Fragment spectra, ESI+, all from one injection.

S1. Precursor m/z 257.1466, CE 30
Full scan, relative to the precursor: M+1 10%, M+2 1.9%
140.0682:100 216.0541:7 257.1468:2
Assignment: Ion formula C10H22N2NaO4+; adduct and structure open. Class: Carboxylic acids and derivatives. Eluted at 551 s.
Peak assignments: m/z 140.0682 C5H11NNaO2+ loss of C5H11NO2 | m/z 257.1468 C10H22N2NaO4+ precursor

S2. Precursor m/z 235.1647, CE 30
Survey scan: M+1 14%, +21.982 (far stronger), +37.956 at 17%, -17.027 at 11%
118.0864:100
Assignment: Ion formula C10H23N2O4+; adduct and structure open. Class: Carboxylic acids and derivatives. Eluted at 557 s.
Peak assignments: m/z 118.0864 C5H12NO2+ loss of C5H11NO2

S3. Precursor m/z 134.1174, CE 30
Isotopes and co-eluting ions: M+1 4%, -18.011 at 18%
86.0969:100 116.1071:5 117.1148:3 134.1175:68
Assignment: Ion formula C6H16NO2+; adduct and structure open. Class: Organonitrogen compounds. Eluted at 551 s.
Peak assignments: m/z 86.0969 C5H12N+ loss of CH4O2 | m/z 116.1071 C6H14NO+ loss of H2O | m/z 134.1175 C6H16NO2+ precursor

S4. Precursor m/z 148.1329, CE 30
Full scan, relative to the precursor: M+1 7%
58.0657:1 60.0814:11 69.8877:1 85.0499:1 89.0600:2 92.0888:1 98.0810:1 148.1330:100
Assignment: Ion formula C7H18NO2+; adduct and structure open. Class: Organonitrogen compounds. Eluted at 551 s.
Chance of each structure for C7H18NO2 [M]+: 0.14 2-(2-hydroxyethoxy)ethyl-trimethylazanium, C[N+](C)(C)CCOCCO | 0.08 CC(O)C(O)C[N+](C)(C)C (in silico) | 0.05 2,4-dihydroxybutyl(trimethyl)azanium, C[N+](C)(C)CC(O)CCO | 0.73 other
Peak assignments: m/z 58.0657 C3H8N+ loss of C4H10O2 | m/z 60.0814 C3H10N+ loss of C4H8O2 | m/z 148.1330 C7H18NO2+ precursor

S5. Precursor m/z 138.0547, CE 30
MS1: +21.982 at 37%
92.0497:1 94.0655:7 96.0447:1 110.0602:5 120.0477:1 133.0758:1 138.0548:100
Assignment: Ion formula C7H8NO2+; adduct and structure open. Class: Pyridines and derivatives. Eluted at 559 s.
Peak assignments: m/z 92.0497 C6H6N+ loss of CH2O2 | m/z 94.0655 C6H8N+ loss of CO2 | m/z 96.0447 C5H6NO+ loss of C2H2O | m/z 110.0602 C6H8NO+ loss of CO | m/z 138.0548 C7H8NO2+ precursor

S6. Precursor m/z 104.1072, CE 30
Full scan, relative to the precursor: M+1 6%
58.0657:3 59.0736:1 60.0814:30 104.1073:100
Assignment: Best structure, with high confidence: Choline, C[N+](C)(C)CCO (C5H14NO, [M]+). Class: Organonitrogen compounds. Eluted at 552 s.
Chance of each structure for C5H14NO [M]+: 0.93 Choline, C[N+](C)(C)CCO | 0.07 other
Peak assignments: m/z 58.0657 C3H8N+ dimethyliminium | m/z 60.0814 C3H10N+ protonated trimethylamine | m/z 104.1073 C5H14NO+ precursor

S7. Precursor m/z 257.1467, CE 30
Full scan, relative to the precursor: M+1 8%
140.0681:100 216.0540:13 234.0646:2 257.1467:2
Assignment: Ion formula C10H22N2NaO4+; adduct and structure open. Class: Carboxylic acids and derivatives. Eluted at 558 s.
Peak assignments: m/z 140.0681 C5H11NNaO2+ loss of C5H11NO2 | m/z 257.1467 C10H22N2NaO4+ precursor

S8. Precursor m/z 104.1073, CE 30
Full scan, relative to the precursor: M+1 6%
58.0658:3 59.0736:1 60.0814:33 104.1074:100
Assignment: Best structure, with high confidence: Choline, C[N+](C)(C)CCO (C5H14NO, [M]+). Class: Organonitrogen compounds. Eluted at 556 s.
Chance of each structure for C5H14NO [M]+: 0.93 Choline, C[N+](C)(C)CCO | 0.07 other
Peak assignments: m/z 58.0658 C3H8N+ dimethyliminium | m/z 60.0814 C3H10N+ protonated trimethylamine | m/z 104.1074 C5H14NO+ precursor

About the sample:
Sample origin: Mus musculus
Acquired on: Thermo Q Exactive HF-X Orbitrap
Sample metadata: extract: acetonitrile/methanol/water 4/4/2; genotype: hepatic Pptc7 knockout; treatment: fasting 18 h; material: Liver; method: HILIC positive mode
Dataset: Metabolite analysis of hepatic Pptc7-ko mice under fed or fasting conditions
